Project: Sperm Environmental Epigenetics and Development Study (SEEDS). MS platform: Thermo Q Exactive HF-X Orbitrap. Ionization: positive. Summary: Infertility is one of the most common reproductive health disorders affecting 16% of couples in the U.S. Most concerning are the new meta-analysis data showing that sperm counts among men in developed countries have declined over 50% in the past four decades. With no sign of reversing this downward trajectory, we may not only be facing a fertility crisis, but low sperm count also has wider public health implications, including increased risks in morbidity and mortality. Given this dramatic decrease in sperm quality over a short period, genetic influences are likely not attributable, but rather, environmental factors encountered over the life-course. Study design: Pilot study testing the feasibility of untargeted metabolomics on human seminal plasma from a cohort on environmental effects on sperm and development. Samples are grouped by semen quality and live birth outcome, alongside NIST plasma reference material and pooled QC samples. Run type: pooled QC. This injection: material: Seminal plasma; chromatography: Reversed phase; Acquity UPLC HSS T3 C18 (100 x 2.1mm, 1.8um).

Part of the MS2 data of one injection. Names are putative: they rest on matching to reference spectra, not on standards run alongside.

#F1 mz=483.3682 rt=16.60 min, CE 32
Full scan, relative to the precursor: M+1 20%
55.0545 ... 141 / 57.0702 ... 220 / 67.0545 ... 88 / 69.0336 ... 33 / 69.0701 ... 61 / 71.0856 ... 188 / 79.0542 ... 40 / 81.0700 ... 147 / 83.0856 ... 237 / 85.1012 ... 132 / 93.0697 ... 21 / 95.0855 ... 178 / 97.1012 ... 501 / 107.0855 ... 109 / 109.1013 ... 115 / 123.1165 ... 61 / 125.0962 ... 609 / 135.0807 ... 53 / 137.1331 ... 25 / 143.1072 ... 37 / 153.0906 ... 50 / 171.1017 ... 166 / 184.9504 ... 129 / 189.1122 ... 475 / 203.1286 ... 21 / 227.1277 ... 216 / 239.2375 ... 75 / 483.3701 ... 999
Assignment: Best formula C28H50O6 as [M+H]+; not identified further.
Fragment ions: 55.0545 = C4H7+; 57.0702 = C4H9+; 67.0545 = C5H7+; 69.0336 = C4H5O+; 69.0701 = C5H9+; 71.0856 = C5H11+; 79.0542 = C6H7+; 81.0700 = C6H9+; 83.0856 = C6H11+; 85.1012 = C6H13+; 95.0855 = C7H11+; 97.1012 = C7H13+; 107.0855 = C8H11+; 109.1013 = C8H13+; 123.1165 = C9H15+; 125.0962 = C8H13O+; 135.0807 = C9H11O+; 137.1331 = C10H17+; 143.1072 = C8H15O2+; 153.0906 = C9H13O2+; 171.1017 = C9H15O3+; 189.1122 = C9H17O4+; 227.1277 = C12H19O4+; 239.2375 = C16H31O+; 483.3701 = C28H51O6+ (precursor)

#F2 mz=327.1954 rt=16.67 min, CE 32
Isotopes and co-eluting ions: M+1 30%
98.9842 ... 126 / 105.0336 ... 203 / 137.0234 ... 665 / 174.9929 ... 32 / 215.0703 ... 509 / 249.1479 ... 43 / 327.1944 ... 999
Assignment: The ion is C21H27O3+. Likely class: Benzene and substituted derivatives.
Fragment ions: 105.0336 = C7H5O+; 137.0234 = C7H5O3+; 215.0703 = C13H11O3+; 249.1479 = C15H21O3+; 327.1944 = C21H27O3+ (precursor)

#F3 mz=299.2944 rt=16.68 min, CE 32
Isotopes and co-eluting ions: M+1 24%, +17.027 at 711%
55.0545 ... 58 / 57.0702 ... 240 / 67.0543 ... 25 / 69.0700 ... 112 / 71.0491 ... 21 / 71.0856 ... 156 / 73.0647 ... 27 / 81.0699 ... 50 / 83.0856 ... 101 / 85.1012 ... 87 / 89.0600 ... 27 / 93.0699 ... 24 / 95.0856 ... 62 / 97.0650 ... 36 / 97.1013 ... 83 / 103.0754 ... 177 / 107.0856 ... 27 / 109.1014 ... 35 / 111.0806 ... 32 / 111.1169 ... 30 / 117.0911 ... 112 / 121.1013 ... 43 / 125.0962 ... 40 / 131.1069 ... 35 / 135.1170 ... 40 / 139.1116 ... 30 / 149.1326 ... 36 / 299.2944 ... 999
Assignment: C19H39O2+; most likely C19H38O2 as [M+H]+. No structure assigned. Likely class: Fatty Acyls.
Fragment ions: 55.0545 = C4H7+; 57.0702 = C4H9+; 67.0543 = C5H7+; 69.0700 = C5H9+; 71.0491 = C4H7O+; 71.0856 = C5H11+; 73.0647 = C4H9O+; 81.0699 = C6H9+; 83.0856 = C6H11+; 85.1012 = C6H13+; 93.0699 = C7H9+; 95.0856 = C7H11+; 97.0650 = C6H9O+; 97.1013 = C7H13+; 103.0754 = C5H11O2+; 107.0856 = C8H11+; 109.1014 = C8H13+; 111.0806 = C7H11O+; 111.1169 = C8H15+; 117.0911 = C6H13O2+; 121.1013 = C9H13+; 125.0962 = C8H13O+; 131.1069 = C7H15O2+; 135.1170 = C10H15+; 139.1116 = C9H15O+; 149.1326 = C11H17+; 299.2944 = C19H39O2+ (precursor)

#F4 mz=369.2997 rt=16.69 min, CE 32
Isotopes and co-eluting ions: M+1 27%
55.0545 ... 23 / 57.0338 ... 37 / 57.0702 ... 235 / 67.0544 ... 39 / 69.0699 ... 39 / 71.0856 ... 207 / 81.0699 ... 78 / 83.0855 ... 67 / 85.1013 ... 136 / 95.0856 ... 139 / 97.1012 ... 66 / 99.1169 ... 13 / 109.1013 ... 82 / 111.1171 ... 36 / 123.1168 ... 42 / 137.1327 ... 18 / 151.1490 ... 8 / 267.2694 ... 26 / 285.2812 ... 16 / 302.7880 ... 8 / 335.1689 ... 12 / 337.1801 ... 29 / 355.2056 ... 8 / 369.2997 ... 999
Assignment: The ion is C22H41O4+.
Fragment ions: 55.0545 = C4H7+; 57.0338 = C3H5O+; 57.0702 = C4H9+; 67.0544 = C5H7+; 69.0699 = C5H9+; 71.0856 = C5H11+; 81.0699 = C6H9+; 83.0855 = C6H11+; 85.1013 = C6H13+; 95.0856 = C7H11+; 97.1012 = C7H13+; 99.1169 = C7H15+; 109.1013 = C8H13+; 111.1171 = C8H15+; 123.1168 = C9H15+; 137.1327 = C10H17+; 267.2694 = C18H35O+; 369.2997 = C22H41O4+ (precursor)

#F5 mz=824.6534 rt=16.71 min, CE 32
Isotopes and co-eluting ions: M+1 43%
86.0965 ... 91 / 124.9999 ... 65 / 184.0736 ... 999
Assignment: ether phosphatidylcholine; PC O-40:4; C48H90NO7P; [M+H]+.
Fragment ions: 86.0965 = C5H12N+; 124.9999 = C2H6O4P+; 184.0736 = C5H15NO4P+

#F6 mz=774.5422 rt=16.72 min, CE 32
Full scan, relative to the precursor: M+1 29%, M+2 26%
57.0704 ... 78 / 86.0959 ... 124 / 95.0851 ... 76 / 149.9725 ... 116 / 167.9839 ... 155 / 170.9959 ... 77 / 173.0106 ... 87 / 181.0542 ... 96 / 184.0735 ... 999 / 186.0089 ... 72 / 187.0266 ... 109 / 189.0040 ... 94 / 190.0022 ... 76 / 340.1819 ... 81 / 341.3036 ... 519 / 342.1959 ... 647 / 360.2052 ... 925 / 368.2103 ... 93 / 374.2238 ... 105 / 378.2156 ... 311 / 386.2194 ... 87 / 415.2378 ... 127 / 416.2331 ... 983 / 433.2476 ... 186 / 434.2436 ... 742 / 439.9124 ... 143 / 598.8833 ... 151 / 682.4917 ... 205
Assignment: Level 4: C45H77NO7P+.
Fragment ions: 57.0704 = C4H9+; 86.0959 = C5H12N+; 95.0851 = C7H11+; 184.0735 = C5H15NO4P+; 342.1959 = C18H31O4P+•; 416.2331 = C21H37O6P+•; 682.4917 = C39H71O7P+•

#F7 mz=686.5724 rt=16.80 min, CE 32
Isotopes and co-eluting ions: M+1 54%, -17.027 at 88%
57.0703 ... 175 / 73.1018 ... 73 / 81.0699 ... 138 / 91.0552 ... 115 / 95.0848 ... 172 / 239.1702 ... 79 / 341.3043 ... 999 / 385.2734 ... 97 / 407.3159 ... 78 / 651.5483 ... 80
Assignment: Tentative composition C43H76NO5+.
Fragment ions: 57.0703 = C4H9+; 73.1018 = C5H13+; 81.0699 = C6H9+; 91.0552 = C7H7+; 95.0848 = C7H11+; 341.3043 = C21H41O3+; 385.2734 = C25H37O3+; 407.3159 = C25H43O4+

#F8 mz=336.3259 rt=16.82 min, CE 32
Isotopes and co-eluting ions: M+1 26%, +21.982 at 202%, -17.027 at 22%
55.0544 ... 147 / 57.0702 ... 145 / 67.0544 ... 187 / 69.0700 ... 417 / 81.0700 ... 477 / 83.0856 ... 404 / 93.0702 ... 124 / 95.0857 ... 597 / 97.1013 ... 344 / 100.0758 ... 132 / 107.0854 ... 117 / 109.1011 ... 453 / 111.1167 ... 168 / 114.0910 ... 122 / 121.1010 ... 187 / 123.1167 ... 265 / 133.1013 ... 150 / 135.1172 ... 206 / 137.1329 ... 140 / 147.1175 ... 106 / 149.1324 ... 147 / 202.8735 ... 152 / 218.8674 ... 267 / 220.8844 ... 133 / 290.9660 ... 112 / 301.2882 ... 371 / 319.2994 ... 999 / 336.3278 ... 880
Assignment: C22H42NO+; most likely C22H41NO as [M+H]+. No structure assigned.
Fragment ions: 55.0544 = C4H7+; 57.0702 = C4H9+; 67.0544 = C5H7+; 69.0700 = C5H9+; 81.0700 = C6H9+; 83.0856 = C6H11+; 93.0702 = C7H9+; 95.0857 = C7H11+; 97.1013 = C7H13+; 100.0758 = C5H10NO+; 107.0854 = C8H11+; 109.1011 = C8H13+; 111.1167 = C8H15+; 114.0910 = C6H12NO+; 121.1010 = C9H13+; 123.1167 = C9H15+; 133.1013 = C10H13+; 135.1172 = C10H15+; 137.1329 = C10H17+; 147.1175 = C11H15+; 149.1324 = C11H17+; 301.2882 = C22H37+; 319.2994 = C22H39O+; 336.3278 = C22H42NO+ (precursor)

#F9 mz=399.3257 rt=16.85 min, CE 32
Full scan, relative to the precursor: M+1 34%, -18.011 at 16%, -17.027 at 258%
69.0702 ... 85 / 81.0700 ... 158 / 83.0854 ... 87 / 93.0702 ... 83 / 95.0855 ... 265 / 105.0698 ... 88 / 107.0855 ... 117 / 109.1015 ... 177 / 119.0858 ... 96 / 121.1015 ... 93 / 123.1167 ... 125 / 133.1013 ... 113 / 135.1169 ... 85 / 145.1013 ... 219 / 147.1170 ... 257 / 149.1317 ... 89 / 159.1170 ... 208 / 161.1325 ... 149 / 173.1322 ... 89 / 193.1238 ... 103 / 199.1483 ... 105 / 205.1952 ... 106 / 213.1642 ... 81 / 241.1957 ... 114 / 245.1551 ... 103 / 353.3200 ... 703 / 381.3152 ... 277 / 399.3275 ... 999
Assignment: The ion is C27H43O2+.
Fragment ions: 69.0702 = C5H9+; 81.0700 = C6H9+; 83.0854 = C6H11+; 93.0702 = C7H9+; 95.0855 = C7H11+; 105.0698 = C8H9+; 107.0855 = C8H11+; 109.1015 = C8H13+; 119.0858 = C9H11+; 121.1015 = C9H13+; 123.1167 = C9H15+; 133.1013 = C10H13+; 135.1169 = C10H15+; 145.1013 = C11H13+; 147.1170 = C11H15+; 149.1317 = C11H17+; 159.1170 = C12H15+; 161.1325 = C12H17+; 173.1322 = C13H17+; 199.1483 = C15H19+; 205.1952 = C15H25+; 213.1642 = C16H21+; 241.1957 = C18H25+; 353.3200 = C26H41+; 381.3152 = C27H41O+; 399.3275 = C27H43O2+ (precursor)

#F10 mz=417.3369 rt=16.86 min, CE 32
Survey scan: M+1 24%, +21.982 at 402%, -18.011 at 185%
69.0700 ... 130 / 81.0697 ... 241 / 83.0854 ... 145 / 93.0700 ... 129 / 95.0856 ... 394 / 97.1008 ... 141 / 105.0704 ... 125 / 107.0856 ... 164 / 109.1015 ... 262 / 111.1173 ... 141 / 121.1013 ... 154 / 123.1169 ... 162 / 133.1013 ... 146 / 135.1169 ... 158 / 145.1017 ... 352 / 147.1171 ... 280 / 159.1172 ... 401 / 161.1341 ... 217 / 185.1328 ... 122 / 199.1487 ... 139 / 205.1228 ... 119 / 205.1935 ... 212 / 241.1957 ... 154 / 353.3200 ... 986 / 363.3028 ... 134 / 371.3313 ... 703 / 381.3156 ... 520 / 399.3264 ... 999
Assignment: The ion is C27H45O3+. Likely class: Steroids and steroid derivatives.
Fragment ions: 69.0700 = C5H9+; 81.0697 = C6H9+; 83.0854 = C6H11+; 93.0700 = C7H9+; 95.0856 = C7H11+; 97.1008 = C7H13+; 105.0704 = C8H9+; 107.0856 = C8H11+; 109.1015 = C8H13+; 111.1173 = C8H15+; 121.1013 = C9H13+; 123.1169 = C9H15+; 133.1013 = C10H13+; 135.1169 = C10H15+; 145.1017 = C11H13+; 147.1171 = C11H15+; 159.1172 = C12H15+; 185.1328 = C14H17+; 199.1487 = C15H19+; 205.1228 = C13H17O2+; 241.1957 = C18H25+; 353.3200 = C26H41+; 371.3313 = C26H43O+; 381.3156 = C27H41O+; 399.3264 = C27H43O2+

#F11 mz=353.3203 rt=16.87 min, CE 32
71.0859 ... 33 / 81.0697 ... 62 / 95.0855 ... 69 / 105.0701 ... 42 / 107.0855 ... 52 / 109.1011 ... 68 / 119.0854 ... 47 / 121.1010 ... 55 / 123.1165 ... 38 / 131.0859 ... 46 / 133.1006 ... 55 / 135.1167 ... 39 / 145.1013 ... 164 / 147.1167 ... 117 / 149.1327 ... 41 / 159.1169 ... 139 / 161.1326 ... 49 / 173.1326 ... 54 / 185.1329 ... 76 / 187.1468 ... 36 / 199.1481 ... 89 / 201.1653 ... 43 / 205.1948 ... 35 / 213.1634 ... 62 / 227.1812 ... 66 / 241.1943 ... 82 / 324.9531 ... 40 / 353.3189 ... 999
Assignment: The ion is C26H41+.
Fragment ions: 71.0859 = C5H11+; 81.0697 = C6H9+; 95.0855 = C7H11+; 105.0701 = C8H9+; 107.0855 = C8H11+; 109.1011 = C8H13+; 119.0854 = C9H11+; 121.1010 = C9H13+; 123.1165 = C9H15+; 131.0859 = C10H11+; 133.1006 = C10H13+; 135.1167 = C10H15+; 145.1013 = C11H13+; 147.1167 = C11H15+; 149.1327 = C11H17+; 159.1169 = C12H15+; 161.1326 = C12H17+; 173.1326 = C13H17+; 185.1329 = C14H17+; 199.1481 = C15H19+; 205.1948 = C15H25+; 213.1634 = C16H21+; 241.1943 = C18H25+; 353.3189 = C26H41+ (precursor)

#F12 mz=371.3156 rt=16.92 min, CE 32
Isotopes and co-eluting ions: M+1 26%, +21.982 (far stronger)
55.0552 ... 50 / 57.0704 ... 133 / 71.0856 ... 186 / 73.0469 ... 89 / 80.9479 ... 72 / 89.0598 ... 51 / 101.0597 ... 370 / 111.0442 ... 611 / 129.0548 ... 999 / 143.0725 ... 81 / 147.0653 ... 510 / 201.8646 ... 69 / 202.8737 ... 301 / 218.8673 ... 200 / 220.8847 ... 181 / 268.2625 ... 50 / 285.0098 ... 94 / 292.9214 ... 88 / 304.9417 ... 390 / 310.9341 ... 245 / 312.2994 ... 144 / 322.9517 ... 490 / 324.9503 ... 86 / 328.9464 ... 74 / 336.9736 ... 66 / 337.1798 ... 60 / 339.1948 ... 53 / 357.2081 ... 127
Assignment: The ion is C22H43O4+.
Fragment ions: 55.0552 = C4H7+; 57.0704 = C4H9+; 71.0856 = C5H11+; 101.0597 = C5H9O2+; 111.0442 = C6H7O2+; 129.0548 = C6H9O3+; 147.0653 = C6H11O4+

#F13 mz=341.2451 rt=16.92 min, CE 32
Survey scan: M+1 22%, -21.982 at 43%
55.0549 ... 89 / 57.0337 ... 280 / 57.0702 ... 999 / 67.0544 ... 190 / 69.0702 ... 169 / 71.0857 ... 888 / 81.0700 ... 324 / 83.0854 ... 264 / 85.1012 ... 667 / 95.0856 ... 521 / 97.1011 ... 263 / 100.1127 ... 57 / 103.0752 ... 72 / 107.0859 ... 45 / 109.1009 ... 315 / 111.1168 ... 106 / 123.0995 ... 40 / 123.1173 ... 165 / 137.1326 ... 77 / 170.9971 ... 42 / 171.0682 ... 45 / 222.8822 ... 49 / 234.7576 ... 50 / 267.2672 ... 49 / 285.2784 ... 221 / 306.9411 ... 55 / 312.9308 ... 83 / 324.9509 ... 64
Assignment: The ion is C21H34NaO2+. Another ion of the same compound would help confirm this.
Fragment ions: 55.0549 = C4H7+; 57.0337 = C3H5O+; 57.0702 = C4H9+; 67.0544 = C5H7+; 69.0702 = C5H9+; 71.0857 = C5H11+; 81.0700 = C6H9+; 83.0854 = C6H11+; 85.1012 = C6H13+; 95.0856 = C7H11+; 97.1011 = C7H13+; 103.0752 = C5H11O2+; 107.0859 = C8H11+; 109.1009 = C8H13+; 111.1168 = C8H15+; 123.1173 = C9H15+; 137.1326 = C10H17+

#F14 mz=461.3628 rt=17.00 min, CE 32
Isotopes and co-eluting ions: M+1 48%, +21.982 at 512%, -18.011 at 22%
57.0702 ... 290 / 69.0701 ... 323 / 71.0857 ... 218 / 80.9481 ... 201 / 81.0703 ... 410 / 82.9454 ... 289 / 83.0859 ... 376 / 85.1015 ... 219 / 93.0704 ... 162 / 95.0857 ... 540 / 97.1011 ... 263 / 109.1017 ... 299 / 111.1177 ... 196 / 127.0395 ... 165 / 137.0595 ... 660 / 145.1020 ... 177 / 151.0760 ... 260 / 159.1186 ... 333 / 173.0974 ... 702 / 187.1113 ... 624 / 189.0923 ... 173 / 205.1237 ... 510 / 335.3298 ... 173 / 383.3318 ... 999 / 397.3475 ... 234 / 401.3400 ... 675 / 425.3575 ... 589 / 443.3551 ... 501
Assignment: The ion is C29H49O4+.
Fragment ions: 57.0702 = C4H9+; 69.0701 = C5H9+; 71.0857 = C5H11+; 81.0703 = C6H9+; 83.0859 = C6H11+; 85.1015 = C6H13+; 93.0704 = C7H9+; 95.0857 = C7H11+; 97.1011 = C7H13+; 109.1017 = C8H13+; 111.1177 = C8H15+; 127.0395 = C6H7O3+; 137.0595 = C8H9O2+; 145.1020 = C11H13+; 151.0760 = C9H11O2+; 187.1113 = C13H15O+; 335.3298 = C23H43O+; 383.3318 = C27H43O+; 397.3475 = C28H45O+

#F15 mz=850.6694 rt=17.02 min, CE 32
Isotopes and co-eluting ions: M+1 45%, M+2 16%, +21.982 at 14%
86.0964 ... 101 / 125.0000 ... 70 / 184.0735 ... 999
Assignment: ether phosphatidylcholine; PC O-42:5; C50H92NO7P; [M+H]+.
Fragment ions: 86.0964 = C5H12N+; 125.0000 = C2H6O4P+; 184.0735 = C5H15NO4P+

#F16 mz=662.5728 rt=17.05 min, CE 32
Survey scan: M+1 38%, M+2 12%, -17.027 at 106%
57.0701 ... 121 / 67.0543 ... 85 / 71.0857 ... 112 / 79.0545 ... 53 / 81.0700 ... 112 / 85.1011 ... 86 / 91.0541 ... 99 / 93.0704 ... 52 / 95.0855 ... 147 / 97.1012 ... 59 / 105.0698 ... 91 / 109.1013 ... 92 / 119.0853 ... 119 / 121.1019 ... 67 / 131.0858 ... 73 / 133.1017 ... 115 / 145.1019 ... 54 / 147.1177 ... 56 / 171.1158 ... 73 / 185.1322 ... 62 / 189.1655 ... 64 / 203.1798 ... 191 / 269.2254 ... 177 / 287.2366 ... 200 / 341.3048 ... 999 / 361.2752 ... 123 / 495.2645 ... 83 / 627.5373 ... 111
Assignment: diacylglycerol; DG 18:0_20:4; C41H72O5; [M+NH4]+.
Fragment ions: 57.0701 = C4H9+; 67.0543 = C5H7+; 71.0857 = C5H11+; 79.0545 = C6H7+; 81.0700 = C6H9+; 85.1011 = C6H13+; 91.0541 = C7H7+; 93.0704 = C7H9+; 95.0855 = C7H11+; 97.1012 = C7H13+; 105.0698 = C8H9+; 109.1013 = C8H13+; 119.0853 = C9H11+; 121.1019 = C9H13+; 131.0858 = C10H11+; 133.1017 = C10H13+; 145.1019 = C11H13+; 147.1177 = C11H15+; 185.1322 = C14H17+; 203.1798 = C15H23+; 287.2366 = C20H31O+; 341.3048 = C21H41O3+; 361.2752 = C23H37O3+; 627.5373 = C41H71O4+

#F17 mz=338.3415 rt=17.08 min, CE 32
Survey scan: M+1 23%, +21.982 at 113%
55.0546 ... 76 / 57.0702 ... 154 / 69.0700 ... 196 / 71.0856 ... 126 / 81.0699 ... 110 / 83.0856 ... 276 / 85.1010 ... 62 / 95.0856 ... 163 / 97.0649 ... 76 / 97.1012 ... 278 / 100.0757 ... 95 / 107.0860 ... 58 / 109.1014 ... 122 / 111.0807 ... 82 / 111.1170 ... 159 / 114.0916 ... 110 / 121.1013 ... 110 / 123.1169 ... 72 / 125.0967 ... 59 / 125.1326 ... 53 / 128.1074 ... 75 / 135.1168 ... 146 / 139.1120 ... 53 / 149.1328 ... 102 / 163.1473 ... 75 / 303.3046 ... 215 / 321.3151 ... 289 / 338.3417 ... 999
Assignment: The ion is C22H44NO+. Likely class: Fatty Acyls. Possibly formed in the source.
Fragment ions: 55.0546 = C4H7+; 57.0702 = C4H9+; 69.0700 = C5H9+; 71.0856 = C5H11+; 81.0699 = C6H9+; 83.0856 = C6H11+; 85.1010 = C6H13+; 95.0856 = C7H11+; 97.0649 = C6H9O+; 97.1012 = C7H13+; 100.0757 = C5H10NO+; 107.0860 = C8H11+; 109.1014 = C8H13+; 111.0807 = C7H11O+; 111.1170 = C8H15+; 114.0916 = C6H12NO+; 121.1013 = C9H13+; 123.1169 = C9H15+; 125.0967 = C8H13O+; 125.1326 = C9H17+; 128.1074 = C7H14NO+; 135.1168 = C10H15+; 139.1120 = C9H15O+; 149.1328 = C11H17+; 163.1473 = C12H19+; 303.3046 = C22H39+; 321.3151 = C22H41O+; 338.3417 = C22H44NO+ (precursor)

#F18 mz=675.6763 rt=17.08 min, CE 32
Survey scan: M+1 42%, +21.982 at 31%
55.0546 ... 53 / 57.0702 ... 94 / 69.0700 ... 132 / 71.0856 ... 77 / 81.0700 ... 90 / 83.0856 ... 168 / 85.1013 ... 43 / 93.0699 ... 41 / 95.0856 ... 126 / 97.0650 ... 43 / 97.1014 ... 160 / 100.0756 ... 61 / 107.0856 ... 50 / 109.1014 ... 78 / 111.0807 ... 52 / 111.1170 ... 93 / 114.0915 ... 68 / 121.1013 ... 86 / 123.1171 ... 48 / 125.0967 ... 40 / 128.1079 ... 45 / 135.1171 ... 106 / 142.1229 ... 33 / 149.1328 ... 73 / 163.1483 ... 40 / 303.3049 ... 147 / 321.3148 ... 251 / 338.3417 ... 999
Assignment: The ion is C44H87N2O2+.
Fragment ions: 55.0546 = C4H7+; 57.0702 = C4H9+; 69.0700 = C5H9+; 71.0856 = C5H11+; 81.0700 = C6H9+; 83.0856 = C6H11+; 85.1013 = C6H13+; 93.0699 = C7H9+; 95.0856 = C7H11+; 97.0650 = C6H9O+; 97.1014 = C7H13+; 100.0756 = C5H10NO+; 107.0856 = C8H11+; 109.1014 = C8H13+; 111.0807 = C7H11O+; 111.1170 = C8H15+; 114.0915 = C6H12NO+; 121.1013 = C9H13+; 123.1171 = C9H15+; 125.0967 = C8H13O+; 128.1079 = C7H14NO+; 135.1171 = C10H15+; 149.1328 = C11H17+; 163.1483 = C12H19+; 303.3049 = C22H39+; 321.3148 = C22H41O+; 338.3417 = C22H44NO+

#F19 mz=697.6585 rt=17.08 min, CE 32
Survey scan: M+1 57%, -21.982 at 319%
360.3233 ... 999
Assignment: The ion is C44H86N2NaO2+. Another ion of the same compound would help confirm this.
Fragment ions: 360.3233 = C22H43NNaO+

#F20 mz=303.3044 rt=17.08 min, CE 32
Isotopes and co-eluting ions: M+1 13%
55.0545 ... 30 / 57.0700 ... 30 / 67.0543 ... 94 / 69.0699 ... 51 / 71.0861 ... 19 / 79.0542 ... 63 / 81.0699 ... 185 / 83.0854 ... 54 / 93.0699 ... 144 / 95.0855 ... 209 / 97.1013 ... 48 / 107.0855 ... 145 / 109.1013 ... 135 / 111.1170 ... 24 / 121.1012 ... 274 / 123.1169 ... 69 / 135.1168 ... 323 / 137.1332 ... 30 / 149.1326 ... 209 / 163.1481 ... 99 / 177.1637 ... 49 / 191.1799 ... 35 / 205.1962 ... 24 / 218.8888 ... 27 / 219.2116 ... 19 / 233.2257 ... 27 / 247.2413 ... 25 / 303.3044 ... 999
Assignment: The ion is C22H39+. Possibly formed in the source.
Fragment ions: 55.0545 = C4H7+; 57.0700 = C4H9+; 67.0543 = C5H7+; 69.0699 = C5H9+; 71.0861 = C5H11+; 79.0542 = C6H7+; 81.0699 = C6H9+; 83.0854 = C6H11+; 93.0699 = C7H9+; 95.0855 = C7H11+; 97.1013 = C7H13+; 107.0855 = C8H11+; 109.1013 = C8H13+; 111.1170 = C8H15+; 121.1012 = C9H13+; 123.1169 = C9H15+; 135.1168 = C10H15+; 137.1332 = C10H17+; 149.1326 = C11H17+; 163.1481 = C12H19+; 177.1637 = C13H21+; 191.1799 = C14H23+; 205.1962 = C15H25+; 219.2116 = C16H27+; 233.2257 = C17H29+; 247.2413 = C18H31+; 303.3044 = C22H39+ (precursor)

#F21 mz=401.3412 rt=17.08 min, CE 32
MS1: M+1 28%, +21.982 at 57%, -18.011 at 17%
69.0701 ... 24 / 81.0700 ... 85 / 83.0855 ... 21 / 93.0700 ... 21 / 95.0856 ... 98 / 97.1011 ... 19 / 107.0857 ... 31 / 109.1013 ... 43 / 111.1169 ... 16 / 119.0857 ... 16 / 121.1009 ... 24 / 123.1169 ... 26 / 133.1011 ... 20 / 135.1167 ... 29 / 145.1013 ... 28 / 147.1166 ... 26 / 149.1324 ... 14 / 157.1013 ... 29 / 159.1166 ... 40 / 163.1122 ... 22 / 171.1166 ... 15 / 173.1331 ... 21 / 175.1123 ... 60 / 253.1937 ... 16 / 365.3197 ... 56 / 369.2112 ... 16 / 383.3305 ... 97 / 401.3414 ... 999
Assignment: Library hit: 7-Oxocholesterol; C27H44O2; [M+H]+; CC(C)CCCC(C)C1CCC2C3C(=O)C=C4CC(O)CCC4(C)C3CCC12C. Class: Lipids and lipid-like molecules > Steroids and steroid derivatives.
Fragment ions: 69.0701 = C5H9+; 81.0700 = C6H9+; 83.0855 = C6H11+; 93.0700 = C7H9+; 95.0856 = C7H11+; 107.0857 = C8H11+; 109.1013 = C8H13+; 119.0857 = C9H11+; 121.1009 = C9H13+; 123.1169 = C9H15+; 133.1011 = C10H13+; 135.1167 = C10H15+; 145.1013 = C11H13+; 147.1166 = C11H15+; 149.1324 = C11H17+; 157.1013 = C12H13+; 159.1166 = C12H15+; 163.1122 = C11H15O+; 171.1166 = C13H15+; 173.1331 = C13H17+; 175.1123 = C12H15O+; 365.3197 = C27H41+; 383.3305 = C27H43O+; 401.3414 = C27H45O2+ (precursor)

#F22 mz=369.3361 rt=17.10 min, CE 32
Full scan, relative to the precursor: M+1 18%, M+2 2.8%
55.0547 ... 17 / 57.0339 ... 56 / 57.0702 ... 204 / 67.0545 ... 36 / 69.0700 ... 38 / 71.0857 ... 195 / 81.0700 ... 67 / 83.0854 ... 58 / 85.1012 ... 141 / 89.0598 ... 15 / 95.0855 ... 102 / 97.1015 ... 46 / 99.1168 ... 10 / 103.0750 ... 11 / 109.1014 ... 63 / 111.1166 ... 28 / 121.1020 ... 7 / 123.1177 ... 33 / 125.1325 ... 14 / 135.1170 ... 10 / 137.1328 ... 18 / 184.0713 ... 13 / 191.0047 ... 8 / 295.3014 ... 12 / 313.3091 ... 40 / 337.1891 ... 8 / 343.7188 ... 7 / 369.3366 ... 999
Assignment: The ion is C23H45O3+.
Fragment ions: 55.0547 = C4H7+; 57.0339 = C3H5O+; 57.0702 = C4H9+; 67.0545 = C5H7+; 69.0700 = C5H9+; 71.0857 = C5H11+; 81.0700 = C6H9+; 83.0854 = C6H11+; 85.1012 = C6H13+; 95.0855 = C7H11+; 97.1015 = C7H13+; 99.1168 = C7H15+; 103.0750 = C5H11O2+; 109.1014 = C8H13+; 111.1166 = C8H15+; 123.1177 = C9H15+; 125.1325 = C9H17+; 135.1170 = C10H15+; 137.1328 = C10H17+; 369.3366 = C23H45O3+ (precursor)
